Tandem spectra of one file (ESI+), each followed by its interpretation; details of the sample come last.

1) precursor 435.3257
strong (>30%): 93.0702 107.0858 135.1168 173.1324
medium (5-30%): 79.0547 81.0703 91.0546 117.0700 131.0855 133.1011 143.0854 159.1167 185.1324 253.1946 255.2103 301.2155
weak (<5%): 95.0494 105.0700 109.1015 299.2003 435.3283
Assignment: Fragments: 173.1324 C13H17+, 93.0702 C7H9+. C30H43O2+; most likely C30H42O2 as [M+H]+. No structure assigned. Likely class: Prenol lipids. Observed at 8.9 min.
Ranked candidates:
CC(C)c1ccc2c(c1)CCC1C(C)(C(=O)OCC3=CCC4CC3C4(C)C)CCCC21C as [M+H]+ (in silico) 0.15
C=C1CC23CCC4C(C)(C(=O)OC5C=C(C)C(O)CC5C(C)C)CCCC4(C)C2=CCC1C3 as [M+H-H2O]+ 0.05
something else 0.80

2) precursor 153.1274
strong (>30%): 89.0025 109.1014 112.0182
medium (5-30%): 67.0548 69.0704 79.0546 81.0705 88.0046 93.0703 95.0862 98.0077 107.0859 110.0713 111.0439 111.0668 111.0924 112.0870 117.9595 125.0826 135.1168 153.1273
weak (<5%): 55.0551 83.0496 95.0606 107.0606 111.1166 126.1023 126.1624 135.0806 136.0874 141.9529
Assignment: The ion is C10H17O+. Observed at 8.9 min.
Ranked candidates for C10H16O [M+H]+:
Fenchone, CC12CCC(C1)C(C)(C)C2=O 0.13
something else 0.87

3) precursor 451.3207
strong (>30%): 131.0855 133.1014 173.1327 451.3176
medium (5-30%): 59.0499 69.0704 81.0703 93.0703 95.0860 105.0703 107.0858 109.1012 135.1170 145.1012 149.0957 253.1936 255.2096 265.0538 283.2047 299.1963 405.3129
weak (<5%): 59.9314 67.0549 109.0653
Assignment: Not annotated. Observed at 8.9 min.

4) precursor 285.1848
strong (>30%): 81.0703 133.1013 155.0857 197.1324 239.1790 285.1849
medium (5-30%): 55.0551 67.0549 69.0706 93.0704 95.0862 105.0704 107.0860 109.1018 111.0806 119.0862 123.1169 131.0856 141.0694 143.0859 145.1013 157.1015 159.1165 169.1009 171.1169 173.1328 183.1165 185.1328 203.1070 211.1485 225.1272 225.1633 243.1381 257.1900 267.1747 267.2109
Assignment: Main product ions: 239.1790 C18H23+, 197.1324 C15H17+, 169.1009 C13H13+, 155.0857 C12H11+, 133.1013 C10H13+, 81.0703 C6H9+. The ion is C19H25O2+. Possibly formed in the source. Observed at 8.9 min.

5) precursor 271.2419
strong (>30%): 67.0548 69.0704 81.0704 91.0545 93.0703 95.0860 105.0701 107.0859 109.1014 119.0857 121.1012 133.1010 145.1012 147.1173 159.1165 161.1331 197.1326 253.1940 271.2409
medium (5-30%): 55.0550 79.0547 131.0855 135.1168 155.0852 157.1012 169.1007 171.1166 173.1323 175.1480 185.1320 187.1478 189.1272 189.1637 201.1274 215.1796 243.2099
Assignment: Fragments: 109.1014 C8H13+, 107.0859 C8H11+, 105.0701 C8H9+, 95.0860 C7H11+, 93.0703 C7H9+, 81.0704 C6H9+. The ion is C20H31+. Observed at 9.0 min.

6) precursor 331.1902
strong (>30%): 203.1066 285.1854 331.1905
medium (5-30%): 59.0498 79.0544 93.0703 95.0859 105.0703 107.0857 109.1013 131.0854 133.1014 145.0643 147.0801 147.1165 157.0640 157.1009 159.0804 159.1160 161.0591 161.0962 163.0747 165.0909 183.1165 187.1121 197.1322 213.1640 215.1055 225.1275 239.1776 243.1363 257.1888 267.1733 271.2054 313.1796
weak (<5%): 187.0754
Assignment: Assigned ions: 285.1854 C19H25O2+, 203.1066 C13H15O2+. The ion is C20H27O4+. Observed at 9.0 min.

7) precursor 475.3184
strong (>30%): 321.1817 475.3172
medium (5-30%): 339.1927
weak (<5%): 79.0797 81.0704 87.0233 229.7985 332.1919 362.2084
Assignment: Unassigned. Observed at 9.0 min.

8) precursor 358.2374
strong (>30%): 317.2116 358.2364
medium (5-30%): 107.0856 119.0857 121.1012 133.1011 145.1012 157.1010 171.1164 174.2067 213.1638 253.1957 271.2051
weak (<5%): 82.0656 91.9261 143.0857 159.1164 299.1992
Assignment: Fragments: 317.2116 C20H29O3+, 271.2051 C19H27O+. Tentative composition C22H32NO3+. Likely class: Steroids and steroid derivatives. Observed at 9.1 min.

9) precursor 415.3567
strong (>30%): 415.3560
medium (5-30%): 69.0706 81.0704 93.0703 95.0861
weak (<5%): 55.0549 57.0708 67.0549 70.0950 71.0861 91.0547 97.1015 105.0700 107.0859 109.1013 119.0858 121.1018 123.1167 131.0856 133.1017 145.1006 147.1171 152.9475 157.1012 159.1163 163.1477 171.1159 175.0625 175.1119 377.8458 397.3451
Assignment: Main product ions: 95.0861 C7H11+, 81.0704 C6H9+, 69.0706 C5H9+. The ion is C28H47O2+. Likely class: Steroids and steroid derivatives. Observed at 9.1 min.

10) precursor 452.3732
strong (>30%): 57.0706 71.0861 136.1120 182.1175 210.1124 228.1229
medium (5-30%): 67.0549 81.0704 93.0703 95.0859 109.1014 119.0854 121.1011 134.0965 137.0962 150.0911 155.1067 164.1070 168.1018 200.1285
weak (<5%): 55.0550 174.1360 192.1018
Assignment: Peaks explained: 228.1229 C11H18NO4+, 136.1120 C9H14N+. Tentative composition C27H50NO4+. Likely class: Fatty Acyls. Observed at 9.1 min.

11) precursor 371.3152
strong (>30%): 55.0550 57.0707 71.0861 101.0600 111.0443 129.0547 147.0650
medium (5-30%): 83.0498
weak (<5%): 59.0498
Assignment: Fragment formulas: 147.0650 C6H11O4+, 101.0600 C5H9O2+. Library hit: Di(2-ethylhexyl) adipate; C22H42O4; [M+H]+; CCCCC(CC)COC(=O)CCCCC(=O)OCC(CC)CCCC. Stereochemistry is not determined. (Lipids and lipid-like molecules > Fatty Acyls). Observed at 9.2 min.

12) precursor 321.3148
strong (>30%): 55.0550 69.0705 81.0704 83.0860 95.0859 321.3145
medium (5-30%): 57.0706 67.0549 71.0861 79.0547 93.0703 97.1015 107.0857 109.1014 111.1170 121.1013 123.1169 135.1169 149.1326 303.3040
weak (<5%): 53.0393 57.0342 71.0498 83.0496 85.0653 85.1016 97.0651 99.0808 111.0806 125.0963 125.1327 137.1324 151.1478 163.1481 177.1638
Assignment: Main product ions: 95.0859 C7H11+, 83.0860 C6H11+, 81.0704 C6H9+, 69.0705 C5H9+. The ion is C22H41O+. Likely class: Fatty Acyls. Observed at 9.2 min.

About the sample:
Acquired on: Q Exactive Plus
Extract: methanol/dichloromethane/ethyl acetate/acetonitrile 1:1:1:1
Setting: city: Norman
Material: backyard soil
Method: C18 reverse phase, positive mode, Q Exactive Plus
State: OK
Title: Universtiy of Oklahoma USA soils 2019
